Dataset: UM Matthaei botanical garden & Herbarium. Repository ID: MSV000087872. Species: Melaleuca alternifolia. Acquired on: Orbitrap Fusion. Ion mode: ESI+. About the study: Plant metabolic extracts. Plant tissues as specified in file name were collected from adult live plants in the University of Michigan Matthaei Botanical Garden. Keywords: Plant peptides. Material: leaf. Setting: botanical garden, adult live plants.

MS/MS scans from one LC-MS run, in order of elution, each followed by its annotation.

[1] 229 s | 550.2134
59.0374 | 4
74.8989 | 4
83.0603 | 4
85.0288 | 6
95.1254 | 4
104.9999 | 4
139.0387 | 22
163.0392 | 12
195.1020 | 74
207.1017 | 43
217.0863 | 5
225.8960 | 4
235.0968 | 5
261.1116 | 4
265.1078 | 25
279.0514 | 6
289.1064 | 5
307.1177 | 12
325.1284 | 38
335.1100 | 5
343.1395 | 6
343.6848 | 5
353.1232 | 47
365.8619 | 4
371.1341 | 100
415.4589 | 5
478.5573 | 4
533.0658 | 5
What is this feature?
Likely formula C23H32O14 ([M+NH4]+, ion C23H36NO14+). (p = 0.93).
Peaks: 85.0288: C4H5O2+; 139.0387: C7H7O3+; 163.0392: C9H7O3+; 195.1020: C11H15O3+; 207.1017: C12H15O3+; 217.0863: C13H13O3+; 235.0968: C13H15O4+; 261.1116: C15H17O4+; 265.1078: C14H17O5+; 279.0514: C13H11O7+; 289.1064: C16H17O5+; 307.1177: C16H19O6+; 325.1284: C16H21O7+; 343.1395: C16H23O8+; 353.1232: C17H21O8+ (C6H15NO6 lost); 371.1341: C17H23O9+ (C6H13NO5 lost)

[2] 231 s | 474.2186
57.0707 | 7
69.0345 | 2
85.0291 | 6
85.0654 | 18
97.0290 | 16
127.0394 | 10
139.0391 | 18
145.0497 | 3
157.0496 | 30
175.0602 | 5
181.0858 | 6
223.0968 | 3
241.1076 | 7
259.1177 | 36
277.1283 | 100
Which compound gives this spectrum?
Likely formula C18H32O13 ([M+NH4]+, ion C18H36NO13+). (p = 0.97).
Peaks: 57.0707: C4H9+; 85.0291: C4H5O2+; 85.0654: C5H9O+; 97.0290: C5H5O2+; 127.0394: C6H7O3+; 139.0391: C7H7O3+; 157.0496: C7H9O4+; 175.0602: C7H11O5+; 181.0858: C10H13O3+; 241.1076: C12H17O5+; 259.1177: C12H19O6+; 277.1283: C12H21O7+ (C6H15NO6 lost)

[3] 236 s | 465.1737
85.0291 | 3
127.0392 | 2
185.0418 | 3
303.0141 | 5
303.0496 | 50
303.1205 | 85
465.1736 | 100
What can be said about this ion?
Likely formula C21H30O10 ([M+Na]+, ion C21H30NaO10+). (p = 0.99).
Peaks: 85.0291: C4H5O2+; 303.1205: C15H20NaO5+ (C6H10O5 lost); 465.1736: C21H30NaO10+ precursor

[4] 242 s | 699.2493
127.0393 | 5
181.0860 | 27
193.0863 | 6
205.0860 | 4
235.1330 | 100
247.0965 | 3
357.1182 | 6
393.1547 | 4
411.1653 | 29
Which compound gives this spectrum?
Tentative composition C32H43O17+. (p = 0.81).
Peaks: 127.0393: C6H7O3+; 181.0860: C10H13O3+; 193.0863: C11H13O3+; 235.1330: C14H19O3+; 357.1182: C16H21O9+; 411.1653: C20H27O9+

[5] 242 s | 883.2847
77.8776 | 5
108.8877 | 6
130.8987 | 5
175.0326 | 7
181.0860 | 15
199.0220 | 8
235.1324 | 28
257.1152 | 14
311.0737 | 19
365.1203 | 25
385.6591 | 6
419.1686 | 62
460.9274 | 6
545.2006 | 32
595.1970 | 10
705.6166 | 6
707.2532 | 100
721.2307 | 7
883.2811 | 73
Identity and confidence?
Composition C38H52NaO22+; not identified further. (p = 0.91).
Peaks: 181.0860: C10H13O3+; 199.0220: C6H8NaO6+; 235.1324: C14H19O3+; 257.1152: C14H18NaO3+; 311.0737: C12H16NaO8+; 365.1203: C16H22NaO8+; 460.9274: C8H6NaO21+; 707.2532: C32H44NaO16+ (C6H8O6 lost); 721.2307: C32H42NaO17+ (C6H10O5 lost); 883.2811: C38H52NaO22+ precursor

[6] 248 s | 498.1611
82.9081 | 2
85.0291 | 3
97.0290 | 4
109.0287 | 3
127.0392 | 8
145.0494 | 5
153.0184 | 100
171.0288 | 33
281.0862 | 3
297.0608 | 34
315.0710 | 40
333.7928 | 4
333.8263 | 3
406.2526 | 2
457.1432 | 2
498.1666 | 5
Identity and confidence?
Likely formula C22H24O12 ([M+NH4]+, ion C22H28NO12+). (p = 0.99).
Peaks: 127.0392: C6H7O3+; 145.0494: C6H9O4+; 153.0184: C7H5O4+; 171.0288: C7H7O5+; 297.0608: C13H13O8+; 315.0710: C13H15O9+ (C9H13NO3 lost); 498.1666: C22H28NO12+ precursor

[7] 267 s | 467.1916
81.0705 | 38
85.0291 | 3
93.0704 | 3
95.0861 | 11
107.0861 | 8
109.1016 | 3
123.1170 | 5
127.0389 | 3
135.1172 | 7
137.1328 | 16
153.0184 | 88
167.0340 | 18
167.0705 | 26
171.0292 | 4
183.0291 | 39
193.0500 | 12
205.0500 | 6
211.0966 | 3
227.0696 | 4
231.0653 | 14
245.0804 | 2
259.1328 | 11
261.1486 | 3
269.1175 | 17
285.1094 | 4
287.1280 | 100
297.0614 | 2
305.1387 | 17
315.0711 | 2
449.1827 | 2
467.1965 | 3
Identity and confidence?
Tentative composition C23H31O10+. (p = 0.88).
Peaks: 81.0705: C6H9+; 95.0861: C7H11+; 107.0861: C8H11+; 123.1170: C9H15+; 135.1172: C10H15+; 137.1328: C10H17+; 153.0184: C7H5O4+; 167.0340: C8H7O4+; 167.0705: C9H11O3+; 183.0291: C8H7O5+; 193.0500: C10H9O4+; 205.0500: C11H9O4+; 231.0653: C13H11O4+; 259.1328: C16H19O3+; 269.1175: C17H17O3+ (C6H14O7 lost); 287.1280: C17H19O4+ (C6H12O6 lost); 305.1387: C17H21O5+ (C6H10O5 lost); 467.1965: C23H31O10+ precursor

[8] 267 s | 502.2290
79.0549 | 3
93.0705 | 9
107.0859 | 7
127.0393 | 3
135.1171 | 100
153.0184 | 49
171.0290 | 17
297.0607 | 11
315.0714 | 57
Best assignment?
Likely formula C23H32O11 ([M+NH4]+, ion C23H36NO11+). Class: Benzene and substituted derivatives. (p = 0.96).
Structure candidates for C23H32O11 [M+NH4]+, most likely first: CC1(C)OC2(C)CCC1CC2OC1OC(COC(=O)c2cc(O)c(O)c(O)c2)C(O)C(O)C1O, p=23%; CC(C)(O)C1CC=C(COC2OC(COC(=O)c3cc(O)c(O)c(O)c3)C(O)C(O)C2O)CC1, p=5%; none of these, p=72%
Peaks: 93.0705: C7H9+; 107.0859: C8H11+; 135.1171: C10H15+; 153.0184: C7H5O4+; 171.0290: C7H7O5+; 297.0607: C13H13O8+; 315.0714: C13H15O9+ (C10H21NO2 lost)
